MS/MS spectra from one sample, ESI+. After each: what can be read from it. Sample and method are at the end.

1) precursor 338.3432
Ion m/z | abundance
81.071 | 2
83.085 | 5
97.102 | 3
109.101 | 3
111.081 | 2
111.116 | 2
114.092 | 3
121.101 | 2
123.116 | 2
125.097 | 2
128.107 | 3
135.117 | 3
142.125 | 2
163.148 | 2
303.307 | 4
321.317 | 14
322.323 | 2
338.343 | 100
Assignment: [M+H]+ of FA 22:1 amide, C22H43NO; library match, given at the level the spectrum supports. Double-bond position and branching are not determined. (fatty acid amide). Retention time: 11.3 min.
Fragment ions: 81.071 = C6H9+ | 83.085 = C6H11+ | 97.102 = C7H13+ | 109.101 = C8H13+ | 111.081 = C7H11O+ | 111.116 = C8H15+ | 114.092 = C6H12NO+ | 121.101 = C9H13+ | 123.116 = C9H15+ | 125.097 = C8H13O+ | 128.107 = C7H14NO+ | 135.117 = C10H15+ | 163.148 = C12H19+ loss of C10H25NO | 321.317 = C22H41O+ loss of NH3 | 338.343 = C22H44NO+ precursor

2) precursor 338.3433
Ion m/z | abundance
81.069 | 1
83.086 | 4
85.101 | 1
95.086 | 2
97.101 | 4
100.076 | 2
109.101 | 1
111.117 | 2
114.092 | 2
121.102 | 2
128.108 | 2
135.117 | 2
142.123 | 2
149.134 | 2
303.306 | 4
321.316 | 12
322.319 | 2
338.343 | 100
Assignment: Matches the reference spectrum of FA 22:1 amide: C22H43NO, ion [M+H]+. Retention time: 11.4 min.
Fragment ions: 81.069 = C6H9+ | 83.086 = C6H11+ | 85.101 = C6H13+ | 95.086 = C7H11+ | 97.101 = C7H13+ | 100.076 = C5H10NO+ | 109.101 = C8H13+ | 111.117 = C8H15+ | 114.092 = C6H12NO+ | 121.102 = C9H13+ | 128.108 = C7H14NO+ | 135.117 = C10H15+ | 142.123 = C8H16NO+ loss of C14H28 | 149.134 = C11H17+ loss of C11H27NO | 303.306 = C22H39+ loss of H2O + NH3 | 321.316 = C22H41O+ loss of NH3 | 338.343 = C22H44NO+ precursor

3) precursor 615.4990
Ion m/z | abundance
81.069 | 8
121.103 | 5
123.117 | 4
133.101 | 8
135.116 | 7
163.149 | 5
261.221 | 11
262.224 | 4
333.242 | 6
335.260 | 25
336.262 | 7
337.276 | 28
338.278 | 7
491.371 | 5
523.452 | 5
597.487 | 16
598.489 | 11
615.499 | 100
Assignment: C39H67O5+; most likely C39H66O5 as [M+H]+. No structure assigned. Likely class: Glycerolipids. Retention time: 12.5 min.
Fragment ions: 81.069 = C6H9+ | 123.117 = C9H15+ | 133.101 = C10H13+ | 135.116 = C10H15+ | 163.149 = C12H19+ | 261.221 = C18H29O+ | 333.242 = C21H33O3+ | 335.260 = C21H35O3+ | 337.276 = C21H37O3+ | 491.371 = C30H51O5+ loss of C9H16 | 523.452 = C36H59O2+ loss of C3H8O3 | 597.487 = C39H65O4+ loss of H2O | 615.499 = C39H67O5+ precursor

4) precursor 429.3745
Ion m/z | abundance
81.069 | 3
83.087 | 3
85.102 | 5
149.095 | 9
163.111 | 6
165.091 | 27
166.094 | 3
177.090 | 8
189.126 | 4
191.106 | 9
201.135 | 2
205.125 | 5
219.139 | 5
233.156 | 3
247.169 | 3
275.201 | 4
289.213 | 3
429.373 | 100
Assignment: Ion formula C29H49O2+; adduct and structure open. Likely class: Prenol lipids. Retention time: 12.5 min.
Structure candidates for C29H48O2 [M+H]+, most likely first: Cc1c(C)c2c(c(C)c1O)CCC(C)(C=CCC(C)CCCC(C)CCCC(C)C)O2 (0.26) | something else (0.74)
Fragment ions: 81.069 = C6H9+ | 83.087 = C6H11+ | 85.102 = C6H13+ | 149.095 = C10H13O+ | 163.111 = C11H15O+ | 165.091 = C10H13O2+ | 177.090 = C11H13O2+ | 189.126 = C13H17O+ | 191.106 = C12H15O2+ | 219.139 = C14H19O2+ | 247.169 = C16H23O2+ loss of C13H26 | 275.201 = C18H27O2+ loss of C11H22 | 429.373 = C29H49O2+ precursor

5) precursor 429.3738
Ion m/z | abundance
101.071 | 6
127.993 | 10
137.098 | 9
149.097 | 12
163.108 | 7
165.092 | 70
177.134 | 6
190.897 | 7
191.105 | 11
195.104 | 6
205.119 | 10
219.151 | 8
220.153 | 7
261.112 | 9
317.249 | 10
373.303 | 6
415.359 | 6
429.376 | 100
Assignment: Ion formula C29H49O2+; adduct and structure open. Retention time: 12.8 min.
Fragment ions: 149.097 = C10H13O+ | 165.092 = C10H13O2+ | 191.105 = C12H15O2+ | 317.249 = C21H33O2+ loss of C8H16 | 415.359 = C28H47O2+ loss of CH2 | 429.376 = C29H49O2+ precursor

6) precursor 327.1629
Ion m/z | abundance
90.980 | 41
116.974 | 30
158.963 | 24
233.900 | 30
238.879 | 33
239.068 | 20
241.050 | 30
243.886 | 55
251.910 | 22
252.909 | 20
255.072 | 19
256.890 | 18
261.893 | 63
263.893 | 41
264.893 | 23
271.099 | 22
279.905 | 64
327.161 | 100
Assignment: No annotation. Retention time: 12.9 min.

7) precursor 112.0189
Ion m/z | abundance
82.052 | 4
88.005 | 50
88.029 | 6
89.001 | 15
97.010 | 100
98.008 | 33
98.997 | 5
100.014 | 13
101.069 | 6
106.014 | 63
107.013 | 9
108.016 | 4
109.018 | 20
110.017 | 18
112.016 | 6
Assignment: No annotation. Retention time: 13.4 min.

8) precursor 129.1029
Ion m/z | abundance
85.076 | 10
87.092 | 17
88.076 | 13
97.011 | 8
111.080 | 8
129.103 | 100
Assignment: Ion formula C6H13N2O+; adduct and structure open. Retention time: 14.6 min.
Fragment ions: 85.076 = C4H9N2+ loss of C2H4O | 87.092 = C4H11N2+ loss of C2H2O | 88.076 = C4H10NO+ loss of C2H3N | 129.103 = C6H13N2O+ precursor

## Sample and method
Organism: Citrus sinensis
Mass spectrometer: maXis 4G
Study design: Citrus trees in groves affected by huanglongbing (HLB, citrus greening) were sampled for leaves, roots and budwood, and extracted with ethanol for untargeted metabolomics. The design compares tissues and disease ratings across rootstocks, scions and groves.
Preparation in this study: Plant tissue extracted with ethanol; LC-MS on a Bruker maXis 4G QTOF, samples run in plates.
Material: Budwood
Genotype: rootstock: Swingle
Hlb disease rating: 1.5
Strain: Hamlin
Health: Survivor
Dataset: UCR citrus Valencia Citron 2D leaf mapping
Tags: citrus, HLB, greening, leaf, orange, citron
